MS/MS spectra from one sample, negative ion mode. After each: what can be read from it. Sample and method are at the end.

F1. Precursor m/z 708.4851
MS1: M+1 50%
213.186  100 = C13H25O2-
648.466  90
227.202  73 = C14H27O2-
199.170  55
241.218  32 = C15H29O2-
649.132  20
375.265  19
79.108  18
What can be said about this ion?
PC 27:0, C35H70NO8P, [M+HCOO]-; phosphatidylcholine by its class-specific fragments. Sum composition; the individual chains are not resolved. It comes off at 7.2 min. CE 25.

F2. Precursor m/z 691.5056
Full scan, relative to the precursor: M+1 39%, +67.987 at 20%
631.484  100 = C34H68N2O6P-
168.043  18 = C4H11NO4P-
112.985  7
227.203  7 = C14H27O2-
253.218  7 = C16H29O2-
215.235  7
351.256  4 = C21H35O4-
78.958  4
502.580  3
272.095  3
298.948  3
81.070  2
Which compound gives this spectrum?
SM 30:1;O2, C35H71N2O6P, [M+HCOO]-; sphingomyelin by its class-specific fragments. It comes off at 6.3 min. CE 25.

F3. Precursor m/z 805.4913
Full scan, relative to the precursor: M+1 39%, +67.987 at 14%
805.492  100 = C41H74O13P- (precursor)
267.234  40 = C17H31O2-
253.219  34 = C16H29O2-
241.012  31 = C6H10O8P-
281.251  20
327.235  16 = C22H31O2-
225.187  14 = C14H25O2-
152.995  11
389.211  10 = C19H34O6P-
551.265  9 = C25H44O11P-
417.242  8 = C21H38O6P-
283.244  7 = C21H31-
579.296  6 = C27H48O11P-
297.039  6 = C9H14O9P-
Which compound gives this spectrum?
phosphatidylinositol; PI 32:2; C41H75O13P; [M-H]-. It comes off at 6.9 min. CE 25.

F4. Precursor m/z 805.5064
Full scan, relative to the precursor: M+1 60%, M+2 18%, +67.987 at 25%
267.234  100 = C17H31O2-
805.500  78 = C45H74O10P- (precursor)
327.234  50 = C22H31O2-
283.244  21 = C21H31-
253.219  16 = C16H29O2-
281.250  14 = C18H33O2-
152.996  13 = C3H6O5P-
241.014  11 = C6H10O8P-
151.852  8
132.926  7
What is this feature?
Head-group and chain ions give phosphatidylglycerol (or its isomer BMP): PG 17:1_22:6, C45H75O10P, [M-H]-. Double-bond positions are not determined. It comes off at 7.1 min. CE 25.

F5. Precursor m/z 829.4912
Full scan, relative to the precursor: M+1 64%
829.491  100 = C43H74O13P- (precursor)
303.235  42 = C20H31O2-
112.985  36
227.202  26 = C14H27O2-
363.200  24
673.777  22
355.102  20 = C9H24O12P-
119.840  20
359.041  19 = C17H11O9-
241.014  19
83.957  17
Annotation?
Lipid: PI 14:0_20:4 (C43H75O13P, [M-H]-). It comes off at 6.9 min. CE 25.

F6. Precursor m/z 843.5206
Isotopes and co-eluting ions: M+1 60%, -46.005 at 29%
305.250  100 = C20H33O2-
327.234  37 = C22H31O2-
301.905  20
843.531  19 = C48H76O10P- (precursor)
283.244  14 = C21H31-
299.143  10 = C15H24O4P-
288.001  10
601.731  10
167.073  10 = C9H11O3-
96.872  9
148.145  8
84.007  8
What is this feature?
Ion formula C48H76O10P-; adduct and structure open. Class: Glycerophospholipids. It comes off at 7.1 min. CE 25.

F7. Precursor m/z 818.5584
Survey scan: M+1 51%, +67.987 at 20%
281.250  100 = C18H33O2-
758.536  60 = C41H77NO9P-
295.230  41 = C18H31O3-
269.211  32
279.234  24 = C18H31O2-
213.111  20
508.083  19
326.911  18
327.235  18 = C22H31O2-
Which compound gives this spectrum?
Lipid PC 34:2;O (C42H80NO9P, [M+HCOO]-); chains and positions are not fixed. It comes off at 7.1 min. CE 25.

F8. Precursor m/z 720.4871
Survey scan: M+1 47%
225.187  100 = C14H25O2-
227.202  63 = C14H27O2-
197.155  34 = C12H21O2-
660.467  33
327.234  15 = C22H31O2-
216.114  14
253.217  13 = C16H29O2-
240.010  13
396.751  12
315.817  12
371.937  12
Annotation?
Level 3: PC 14:0_14:1 | C36H70NO8P | [M+HCOO]-. It comes off at 7.2 min. CE 25.

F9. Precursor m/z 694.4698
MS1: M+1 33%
227.202  100 = C14H27O2-
199.170  92 = C12H23O2-
634.447  54 = C33H65NO8P-
301.892  14
232.854  10
569.382  9
255.232  9
119.068  8
84.932  8
201.975  8
232.157  8 = C11H22NO4-
405.872  8
Which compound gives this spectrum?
Level 3: PC 12:0_14:0 | C34H68NO8P | [M+HCOO]-. It comes off at 6.5 min. CE 25.

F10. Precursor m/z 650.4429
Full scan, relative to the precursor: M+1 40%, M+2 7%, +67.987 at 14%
365.344  100 = C24H45O2-
590.422  79 = C31H61NO7P-
242.944  19
174.956  14
224.070  10 = C7H15NO5P-
310.933  7
378.864  7
301.925  6
446.850  5
382.438  4
629.578  4
209.792  4
What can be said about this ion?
Fragments are those of a lysophosphatidylcholine. Mass fits LPC 24:1, C32H64NO7P, as [M+HCOO]-. It comes off at 6.0 min. CE 25.

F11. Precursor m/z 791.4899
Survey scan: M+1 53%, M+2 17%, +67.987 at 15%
253.218  100 = C16H29O2-
327.234  23 = C22H31O2-
791.489  20 = C44H72O10P- (precursor)
283.244  10 = C21H31-
152.995  8
463.228  2
229.197  2
150.962  1
153.819  1
Identity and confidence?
Level 3: PG 16:1_22:6 | C44H73O10P | [M-H]-. Chain lengths come from the fragments; sn-positions and double-bond positions are open. It comes off at 6.3 min. CE 25.

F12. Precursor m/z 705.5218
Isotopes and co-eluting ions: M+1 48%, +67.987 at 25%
645.500  100 = C35H70N2O6P-
168.043  20 = C4H11NO4P-
78.958  6
646.497  1
253.217  1
696.281  1
370.986  1
112.985  1
268.735  1
618.455  1
Identity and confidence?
sphingomyelin; SM 31:1;O2; C36H73N2O6P; [M+HCOO]-. It comes off at 7.0 min. CE 25.

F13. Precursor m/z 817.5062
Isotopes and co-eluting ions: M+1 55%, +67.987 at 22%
279.234  100 = C18H31O2-
327.235  37 = C22H31O2-
817.506  33 = C46H74O10P- (precursor)
283.244  18 = C21H31-
152.995  8 = C3H6O5P-
229.194  3
463.232  3
166.207  2
477.069  2
651.645  2
112.985  2
199.160  2
345.018  2
Annotation?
Lipid: PG 18:2_22:6 (C46H75O10P, [M-H]-). It comes off at 6.9 min. CE 25.

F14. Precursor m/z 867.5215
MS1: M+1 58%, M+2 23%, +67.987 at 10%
329.250  100 = C22H33O2-
867.519  70 = C50H76O10P- (precursor)
327.235  63 = C22H31O2-
283.244  28 = C21H31-
285.260  24 = C21H33-
152.995  15
217.806  10
410.145  8
320.783  8
162.953  8
514.612  8
783.965  8
85.893  7
393.681  7
Best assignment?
Ion C50H76O10P-, likely [M-H]- of C50H77O10P; structure open. It comes off at 7.1 min. CE 25.

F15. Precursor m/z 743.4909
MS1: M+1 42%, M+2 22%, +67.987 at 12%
253.218  100 = C16H29O2-
279.234  98 = C18H31O2-
683.516  47
743.487  36 = C40H72O10P- (precursor)
251.203  12 = C16H27O2-
92.912  8
186.800  8
79.007  7
Best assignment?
Ion formula probably C40H72O10P-. It comes off at 7.0 min. CE 25.

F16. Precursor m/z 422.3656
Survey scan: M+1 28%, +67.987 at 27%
422.366  100 = C26H48NO3- (precursor)
378.375  3 = C25H48NO-
218.982  2
217.955  1
Identity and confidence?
Ion formula C26H48NO3-; adduct and structure open. It comes off at 7.1 min. CE 25.

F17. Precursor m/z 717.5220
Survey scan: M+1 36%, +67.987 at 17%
657.500  100 = C36H70N2O6P-
253.218  24 = C16H29O2-
168.043  23 = C4H11NO4P-
78.958  7
225.187  3
281.250  2
112.985  2
377.273  1
406.100  1
521.946  1
Annotation?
sphingomyelin; SM 32:2;O2; C37H73N2O6P; [M+HCOO]-. Sum composition; the individual chains are not resolved. It comes off at 6.5 min. CE 25.

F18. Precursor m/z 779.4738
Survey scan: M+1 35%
241.013  100 = C6H10O8P-
255.234  100 = C16H31O2-
112.985  71
241.219  68
418.899  67
569.471  67 = C34H66O4P-
225.187  65 = C14H25O2-
381.676  58
77.886  45
Identity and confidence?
Lipid: PI 14:1_16:0 (C39H73O13P, [M-H]-). It comes off at 6.8 min. CE 25.

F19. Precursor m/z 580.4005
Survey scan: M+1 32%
520.380  100 = C27H55NO6P-
279.719  16
301.922  12
95.130  9
What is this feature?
Ion formula C29H59NO8P-; adduct and structure open. It comes off at 4.6 min. CE 25.

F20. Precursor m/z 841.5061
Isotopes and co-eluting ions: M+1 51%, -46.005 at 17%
303.234  100 = C20H31O2-
327.233  58 = C22H31O2-
841.507  43 = C48H74O10P- (precursor)
301.949  26
283.244  17 = C21H31-
600.261  13
What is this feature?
Ion formula C48H74O10P-; adduct and structure open. Class: Glycerophospholipids. It comes off at 6.5 min. CE 25.

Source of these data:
Organism or sample type: Homo sapiens
Instrument: ABI Sciex 6600 TripleTOF
Preparation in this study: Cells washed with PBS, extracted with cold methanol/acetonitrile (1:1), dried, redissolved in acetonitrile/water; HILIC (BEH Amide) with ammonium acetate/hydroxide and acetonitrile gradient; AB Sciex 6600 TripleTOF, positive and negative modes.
Sample metadata: strain: PLC/PRF/5 (PLC) hepatocellular carcinoma cell line; material: Cultured cells; genotype: wild type; chromatography: HILIC; ACQUITY UPLC BEH Amide (100 x 2.1mm,1.7um)
Dataset: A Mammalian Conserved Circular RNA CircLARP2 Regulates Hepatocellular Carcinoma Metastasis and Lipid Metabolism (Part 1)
